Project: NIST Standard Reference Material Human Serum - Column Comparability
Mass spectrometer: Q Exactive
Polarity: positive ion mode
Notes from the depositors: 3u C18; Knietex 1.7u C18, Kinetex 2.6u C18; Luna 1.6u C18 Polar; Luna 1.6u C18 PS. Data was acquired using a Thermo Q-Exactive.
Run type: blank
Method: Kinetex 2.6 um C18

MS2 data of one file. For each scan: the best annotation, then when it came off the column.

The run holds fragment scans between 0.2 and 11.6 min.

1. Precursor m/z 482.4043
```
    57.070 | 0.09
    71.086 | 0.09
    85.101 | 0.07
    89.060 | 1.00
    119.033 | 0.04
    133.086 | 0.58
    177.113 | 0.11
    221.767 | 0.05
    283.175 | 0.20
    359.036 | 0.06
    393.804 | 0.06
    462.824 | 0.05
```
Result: Likely formula C25H52O7 ([M+NH4]+, ion C25H56NO7+). Likely class: Organooxygen compounds. Retention 162 s.
Annotated peaks: m/z 57.070 C4H9+; m/z 71.086 C5H11+; m/z 85.101 C6H13+; m/z 119.033 C4H7O4+; m/z 283.175 C12H27O7+
Structure candidates for C25H52O7 [M+NH4]+, most likely first: CCCCCCCCCCCCCOCCOCCOCCOCCOCCOCCO: 0.28; CCCCCCCCCCCC(C)OCCOCCOCCOCCOCCOCCO (in silico): 0.06; not listed: 0.66

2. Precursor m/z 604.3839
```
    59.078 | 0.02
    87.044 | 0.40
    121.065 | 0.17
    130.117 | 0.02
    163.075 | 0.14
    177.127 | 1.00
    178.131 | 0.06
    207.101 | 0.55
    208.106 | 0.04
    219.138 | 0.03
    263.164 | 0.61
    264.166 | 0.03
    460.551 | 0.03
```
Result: [M+NH4]+ of C34H50O8: Cc1cc(CCC(=O)OCCOCCOCCOC(=O)CCc2cc(C)c(O)c(C(C)(C)C)c2)cc(C(C)(C)C)c1O, or an isomer much like it. Likely class: Benzene and substituted derivatives. Retention 639 s.
Annotated peaks: m/z 87.044 C4H7O2+; m/z 121.065 C8H9O+; m/z 163.075 C10H11O2+; m/z 177.127 C12H17O+; m/z 207.101 C12H15O3+; m/z 263.164 C16H23O3+
Structure candidates for C34H50O8 [M+NH4]+, most likely first: Cc1cc(CCC(=O)OCCOCCOCCOC(=O)CCc2cc(C)c(O)c(C(C)(C)C)c2)cc(C(C)(C)C)c1O: 0.43; not listed: 0.57

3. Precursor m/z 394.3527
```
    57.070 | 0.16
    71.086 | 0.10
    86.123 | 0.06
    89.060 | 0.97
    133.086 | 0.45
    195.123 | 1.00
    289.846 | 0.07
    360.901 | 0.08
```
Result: Likely formula C21H44O5 ([M+NH4]+, ion C21H48NO5+). Likely class: Organooxygen compounds. Retention 162 s.
Annotated peaks: m/z 57.070 C4H9+; m/z 71.086 C5H11+; m/z 195.123 C8H19O5+
Structure candidates for C21H44O5 [M+NH4]+, most likely first: 2-[2-[2-(2-tridecoxyethoxy)ethoxy]ethoxy]ethanol, CCCCCCCCCCCCCOCCOCCOCCOCCO: 0.13; 2-[2-[2-(2-tridecan-7-yloxyethoxy)ethoxy]ethoxy]ethanol, CCCCCCC(CCCCCC)OCCOCCOCCOCCO: 0.06; CCCCCCCCCCCC(C)OCCOCCOCCOCCO (in silico): 0.04; not listed: 0.77

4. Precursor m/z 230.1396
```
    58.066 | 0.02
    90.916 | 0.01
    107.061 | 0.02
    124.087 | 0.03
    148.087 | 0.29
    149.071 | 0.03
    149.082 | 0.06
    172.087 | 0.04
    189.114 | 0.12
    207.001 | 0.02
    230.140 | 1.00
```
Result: The ion is C12H16N5+. Likely class: Diazines. Retention 352 s.
Annotated peaks: m/z 58.066 C3H8N+; m/z 107.061 C6H7N2+; m/z 124.087 C6H10N3+; m/z 148.087 C8H10N3+ (loss of C4H6N2); m/z 149.082 C7H9N4+ (loss of C5H7N); m/z 172.087 C10H10N3+ (loss of C2H6N2); m/z 189.114 C10H13N4+ (loss of C2H3N); m/z 230.140 precursor

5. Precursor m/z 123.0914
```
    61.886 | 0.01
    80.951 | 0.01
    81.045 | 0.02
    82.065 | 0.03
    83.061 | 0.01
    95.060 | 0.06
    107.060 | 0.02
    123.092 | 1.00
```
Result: The ion is C7H11N2+. Retention 169 s.
Annotated peaks: m/z 81.045 C4H5N2+ (loss of C3H6); m/z 82.065 C5H8N+ (loss of C2H3N); m/z 83.061 C4H7N2+ (loss of C3H4); m/z 95.060 C5H7N2+ (loss of C2H4); m/z 107.060 C6H7N2+ (loss of CH4); m/z 123.092 precursor

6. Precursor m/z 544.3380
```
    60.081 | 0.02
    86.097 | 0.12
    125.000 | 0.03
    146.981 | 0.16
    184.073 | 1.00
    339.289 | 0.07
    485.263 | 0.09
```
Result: The ion is C26H52NNaO7P+. Likely class: Glycerophospholipids. Retention 352 s.
Annotated peaks: m/z 86.097 C5H12N+; m/z 146.981 C2H5NaO4P+; m/z 339.289 C21H39O3+; m/z 485.263 C23H43NaO7P+ (loss of C3H9N)
